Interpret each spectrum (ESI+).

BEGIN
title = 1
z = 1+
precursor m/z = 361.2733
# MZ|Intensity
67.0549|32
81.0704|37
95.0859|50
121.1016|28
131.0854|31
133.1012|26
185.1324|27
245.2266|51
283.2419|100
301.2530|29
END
The ion is C23H37O3+. It comes off at 5.4 min.

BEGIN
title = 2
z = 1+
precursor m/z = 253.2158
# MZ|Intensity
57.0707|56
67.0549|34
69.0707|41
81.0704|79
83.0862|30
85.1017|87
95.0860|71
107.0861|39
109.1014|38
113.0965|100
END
The ion is C16H29O2+. It comes off at 5.4 min.

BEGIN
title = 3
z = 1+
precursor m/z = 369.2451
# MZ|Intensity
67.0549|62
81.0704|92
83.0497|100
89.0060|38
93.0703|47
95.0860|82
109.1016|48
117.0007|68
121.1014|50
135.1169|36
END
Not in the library, but it fragments like MG 18:3 offset by +15.9772 = +S -O. 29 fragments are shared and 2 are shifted. Ion C21H37O3S+, neutral C21H36O3S. The link is tentative. It comes off at 5.5 min.

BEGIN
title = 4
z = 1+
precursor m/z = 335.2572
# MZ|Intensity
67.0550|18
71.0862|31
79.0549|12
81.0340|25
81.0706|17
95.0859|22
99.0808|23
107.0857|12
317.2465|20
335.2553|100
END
Not annotated. It comes off at 5.5 min.

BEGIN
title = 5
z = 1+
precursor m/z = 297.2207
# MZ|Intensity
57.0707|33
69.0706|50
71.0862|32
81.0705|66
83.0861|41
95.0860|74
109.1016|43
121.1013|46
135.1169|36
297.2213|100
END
The ion is C21H29O+. This ion alone may not settle the call. It comes off at 5.5 min.

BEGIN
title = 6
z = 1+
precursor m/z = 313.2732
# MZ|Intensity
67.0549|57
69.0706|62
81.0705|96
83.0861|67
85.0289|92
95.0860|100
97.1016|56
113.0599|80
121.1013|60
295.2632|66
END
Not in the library, but it fragments like FA 18:2;O offset by +16.0313 = +CH4. 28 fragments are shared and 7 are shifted. Formula C19H36O3, [M+H]+. The scaffold is a hypothesis. It comes off at 5.5 min.

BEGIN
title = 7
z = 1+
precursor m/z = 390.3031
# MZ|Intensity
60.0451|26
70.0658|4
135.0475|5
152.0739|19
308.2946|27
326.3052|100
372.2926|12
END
C21H44NO3S+; most likely C21H43NO3S as [M+H]+. No structure assigned. It comes off at 5.5 min.
Candidates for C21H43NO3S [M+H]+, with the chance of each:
CCCCCCCCCCCCCCCC(=O)NC(CO)CCS(C)=O (in silico), p=0.20
something else, p=0.80

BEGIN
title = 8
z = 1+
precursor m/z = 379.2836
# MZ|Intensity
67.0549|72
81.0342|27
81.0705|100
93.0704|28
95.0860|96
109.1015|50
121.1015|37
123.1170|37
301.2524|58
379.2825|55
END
Unknown. It comes off at 5.5 min.

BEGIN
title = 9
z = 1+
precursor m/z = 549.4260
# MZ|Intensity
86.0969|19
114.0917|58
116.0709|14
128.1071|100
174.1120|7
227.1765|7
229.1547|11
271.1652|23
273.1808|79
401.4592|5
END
Tentative composition C32H57N2O5+. It comes off at 5.5 min.

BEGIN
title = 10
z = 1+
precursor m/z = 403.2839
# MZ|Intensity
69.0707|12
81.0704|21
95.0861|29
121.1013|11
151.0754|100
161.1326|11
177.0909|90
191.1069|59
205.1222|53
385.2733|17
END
The ion is C25H39O4+. It comes off at 5.6 min.

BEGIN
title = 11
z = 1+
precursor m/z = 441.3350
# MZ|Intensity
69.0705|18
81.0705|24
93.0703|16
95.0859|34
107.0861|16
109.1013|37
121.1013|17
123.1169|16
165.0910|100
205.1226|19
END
The ion is C29H45O3+. Likely class: Prenol lipids. It comes off at 5.6 min.

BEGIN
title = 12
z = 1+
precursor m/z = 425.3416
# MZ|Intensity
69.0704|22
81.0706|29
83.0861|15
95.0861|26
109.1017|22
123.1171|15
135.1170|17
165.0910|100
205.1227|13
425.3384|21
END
The ion is C29H45O2+. Likely class: Prenol lipids. It comes off at 5.6 min.

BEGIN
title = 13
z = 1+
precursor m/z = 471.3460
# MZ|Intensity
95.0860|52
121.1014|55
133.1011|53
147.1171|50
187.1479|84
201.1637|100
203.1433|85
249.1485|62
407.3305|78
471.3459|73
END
The ion is C30H47O4+. Likely class: Prenol lipids. It comes off at 5.6 min.
Candidates, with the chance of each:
euscaphic acid, CC1CCC2(C(=O)O)CCC3(C)C(=CCC4C5(C)CC(O)C(O)C(C)(C)C5CCC43C)C2C1(C)O as [M+H-H2O]+, p=0.30
Goreishic acid I, CC1=C2C3=CCC4C5(C)CC(O)C(O)C(C)(C)C5CCC4(C)C3(C)CCC2(C(=O)O)CCC1C as [M+H]+, p=0.04
3-Oxopomolic acid, CC1CCC2(C(=O)O)CCC3(C)C(=CCC4C5(C)CCC(=O)C(C)(C)C5CCC43C)C2C1(C)O as [M+H]+, p=0.03
something else, p=0.63

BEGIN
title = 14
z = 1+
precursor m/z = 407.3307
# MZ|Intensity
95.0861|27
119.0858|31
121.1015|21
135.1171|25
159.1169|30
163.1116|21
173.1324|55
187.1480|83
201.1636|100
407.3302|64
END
The ion is C29H43O+. Possibly an in-source product of scan 13. It comes off at 5.6 min.

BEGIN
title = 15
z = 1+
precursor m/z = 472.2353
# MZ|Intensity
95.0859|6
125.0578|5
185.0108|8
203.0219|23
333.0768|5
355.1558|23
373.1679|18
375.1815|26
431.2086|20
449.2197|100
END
Not annotated. It comes off at 5.7 min.

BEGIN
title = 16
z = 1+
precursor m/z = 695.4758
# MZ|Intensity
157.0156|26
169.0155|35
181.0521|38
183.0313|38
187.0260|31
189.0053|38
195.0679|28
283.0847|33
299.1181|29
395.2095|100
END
Not annotated. It comes off at 5.8 min.

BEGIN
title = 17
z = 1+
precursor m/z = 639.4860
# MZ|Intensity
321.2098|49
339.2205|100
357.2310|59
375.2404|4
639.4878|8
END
Unassigned. It comes off at 5.8 min.

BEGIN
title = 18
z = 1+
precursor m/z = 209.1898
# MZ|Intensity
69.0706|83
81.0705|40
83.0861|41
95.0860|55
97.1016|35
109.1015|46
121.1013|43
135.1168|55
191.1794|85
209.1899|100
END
The ion is C14H25O+. It comes off at 5.8 min.

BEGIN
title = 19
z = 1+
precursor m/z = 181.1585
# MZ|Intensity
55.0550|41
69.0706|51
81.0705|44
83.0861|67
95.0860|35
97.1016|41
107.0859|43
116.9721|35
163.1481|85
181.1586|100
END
The ion is C12H21O+. It comes off at 5.8 min.

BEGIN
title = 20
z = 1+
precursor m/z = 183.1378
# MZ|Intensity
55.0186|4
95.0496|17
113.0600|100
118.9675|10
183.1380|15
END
The ion is C11H19O2+. It comes off at 5.9 min.

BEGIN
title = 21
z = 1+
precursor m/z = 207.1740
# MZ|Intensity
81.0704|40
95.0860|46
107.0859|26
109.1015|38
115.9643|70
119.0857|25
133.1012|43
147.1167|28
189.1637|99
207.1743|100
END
The ion is C14H23O+. It comes off at 5.9 min.

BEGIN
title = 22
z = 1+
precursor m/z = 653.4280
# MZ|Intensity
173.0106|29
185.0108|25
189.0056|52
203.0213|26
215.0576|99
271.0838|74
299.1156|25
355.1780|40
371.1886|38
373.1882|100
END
No confident match or formula. It comes off at 6.0 min.

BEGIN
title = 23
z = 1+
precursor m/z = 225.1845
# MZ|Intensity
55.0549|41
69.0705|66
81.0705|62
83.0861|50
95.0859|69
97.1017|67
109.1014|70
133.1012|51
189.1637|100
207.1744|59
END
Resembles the [M+H-H2O]+ spectrum of 12-Hydroxy lauric acid (O=C(O)CCCCCCCCCCCO, m/z 199.1693); the precursor differs by +C2H2. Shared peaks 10, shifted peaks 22. Ion formula C14H25O2+. Likely change: C2H2 more (two carbons and a double bond). Treat the relationship as a lead only. It comes off at 6.0 min.

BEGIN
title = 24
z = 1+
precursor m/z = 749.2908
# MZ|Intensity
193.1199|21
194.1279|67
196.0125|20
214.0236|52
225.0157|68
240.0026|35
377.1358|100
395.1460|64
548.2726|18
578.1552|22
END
Not annotated. It comes off at 6.0 min.

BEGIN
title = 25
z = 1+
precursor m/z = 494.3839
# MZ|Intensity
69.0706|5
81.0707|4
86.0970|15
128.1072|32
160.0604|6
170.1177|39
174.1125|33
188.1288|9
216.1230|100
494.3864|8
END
Tentative composition C29H52NO5+. It comes off at 6.0 min.

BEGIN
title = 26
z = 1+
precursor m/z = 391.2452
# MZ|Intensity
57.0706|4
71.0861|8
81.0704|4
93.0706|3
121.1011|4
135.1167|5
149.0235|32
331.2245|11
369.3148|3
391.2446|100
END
C21H36NaO5+; most likely C21H36O5 as [M+Na]+. No structure assigned. It comes off at 6.0 min.
Candidates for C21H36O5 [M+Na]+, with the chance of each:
[(2R,4R)-2-acetyloxy-1-hydroxyheptadec-16-yn-4-yl] acetate, C#CCCCCCCCCCCCC(CC(CO)OC(C)=O)OC(C)=O, p=0.07
1,2r-diacetoxy-4r-hydroxy-n-heptadeca-16-yne, C#CCCCCCCCCCCCC(O)CC(COC(C)=O)OC(C)=O, p=0.05
something else, p=0.88

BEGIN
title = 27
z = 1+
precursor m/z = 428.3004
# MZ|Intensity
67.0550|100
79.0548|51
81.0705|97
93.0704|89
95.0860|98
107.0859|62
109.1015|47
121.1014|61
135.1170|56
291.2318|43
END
C23H42NO6+; most likely C23H38O6 as [M+NH4]+. No structure assigned. Likely class: Fatty Acyls. It comes off at 6.2 min.

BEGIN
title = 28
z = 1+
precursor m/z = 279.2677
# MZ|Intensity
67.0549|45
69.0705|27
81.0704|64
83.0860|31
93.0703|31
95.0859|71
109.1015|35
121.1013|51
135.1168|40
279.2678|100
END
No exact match. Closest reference: FA 16:1 ([M+H-H2O]+ 237.2213), shifted by +42.0470 (+C3H6). (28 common, 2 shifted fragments) Ion formula C19H35O+. Probably C3H6 more (longer chain); the site is not known. It comes off at 6.3 min.

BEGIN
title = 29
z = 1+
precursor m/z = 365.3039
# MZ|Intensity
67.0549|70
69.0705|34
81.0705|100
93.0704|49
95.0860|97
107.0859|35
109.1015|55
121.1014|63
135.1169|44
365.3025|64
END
No annotation. It comes off at 6.3 min.

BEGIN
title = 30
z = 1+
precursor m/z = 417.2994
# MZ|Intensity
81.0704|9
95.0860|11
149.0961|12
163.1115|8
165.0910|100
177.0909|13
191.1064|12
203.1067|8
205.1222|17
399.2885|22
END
The ion is C26H41O4+. Likely class: Prenol lipids. It comes off at 6.3 min.

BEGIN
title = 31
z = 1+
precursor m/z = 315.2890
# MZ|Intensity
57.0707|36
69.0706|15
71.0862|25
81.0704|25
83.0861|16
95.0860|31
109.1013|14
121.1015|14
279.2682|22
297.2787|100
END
C19H39O3+; most likely C19H38O3 as [M+H]+. No structure assigned. It comes off at 6.3 min.
Candidates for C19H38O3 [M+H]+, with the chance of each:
1,2-dihydroxynonadecan-4-one, CCCCCCCCCCCCCCCC(=O)CC(O)CO, p=0.45
something else, p=0.55

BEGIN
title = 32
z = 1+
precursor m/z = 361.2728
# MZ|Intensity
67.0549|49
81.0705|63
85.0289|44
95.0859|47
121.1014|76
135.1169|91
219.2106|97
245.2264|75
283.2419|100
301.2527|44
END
The ion is C23H37O3+. It comes off at 6.3 min.

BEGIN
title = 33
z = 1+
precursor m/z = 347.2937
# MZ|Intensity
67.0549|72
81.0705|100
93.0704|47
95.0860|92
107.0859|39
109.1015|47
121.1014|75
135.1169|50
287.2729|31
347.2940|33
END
The ion is C23H39O2+. It comes off at 6.4 min.

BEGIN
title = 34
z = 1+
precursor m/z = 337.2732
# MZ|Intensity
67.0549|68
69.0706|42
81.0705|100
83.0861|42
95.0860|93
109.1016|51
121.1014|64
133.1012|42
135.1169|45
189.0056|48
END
The ion is C21H37O3+. It comes off at 6.5 min.

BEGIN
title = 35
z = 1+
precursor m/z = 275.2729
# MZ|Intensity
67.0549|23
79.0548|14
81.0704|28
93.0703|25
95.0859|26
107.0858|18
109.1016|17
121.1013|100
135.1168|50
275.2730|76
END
The ion is C20H35+. It comes off at 6.5 min.

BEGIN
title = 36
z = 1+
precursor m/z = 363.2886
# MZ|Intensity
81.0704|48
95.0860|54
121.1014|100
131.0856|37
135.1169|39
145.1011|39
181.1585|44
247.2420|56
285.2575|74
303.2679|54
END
The ion is C23H39O3+. It comes off at 6.5 min.

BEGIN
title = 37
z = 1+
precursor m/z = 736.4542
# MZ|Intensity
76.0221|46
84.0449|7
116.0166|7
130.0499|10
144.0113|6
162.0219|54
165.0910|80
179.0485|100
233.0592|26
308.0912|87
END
The ion is C39H66N3O8S+. It comes off at 6.5 min.

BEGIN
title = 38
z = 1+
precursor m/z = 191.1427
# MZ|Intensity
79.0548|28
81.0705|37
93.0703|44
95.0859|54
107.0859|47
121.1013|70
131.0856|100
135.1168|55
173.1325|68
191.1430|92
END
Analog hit: Dihydrojasmonic Acid | CCCCCC1C(=O)CCC1CC(=O)O | [M+H-2H2O]+ | delta +14.0157 | +CH2. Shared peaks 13, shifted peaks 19. Ion formula C13H19O+. Suggests one more CH2 (methylated form or homolog). Treat the relationship as a lead only. It comes off at 6.5 min.

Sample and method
Source: Homo sapiens
Acquired on: Q Exactive
Sample metadata: time: visit T1; extract: methanol-water (1:1); method: C18 reverse phase, ESI positive, Q Exactive; treatment: anti-inflammatory diet; clinical group: rheumatoid arthritis; material: feces
Data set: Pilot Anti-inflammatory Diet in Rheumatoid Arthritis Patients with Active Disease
Tags: rheumatoid arthritis, diet
Repository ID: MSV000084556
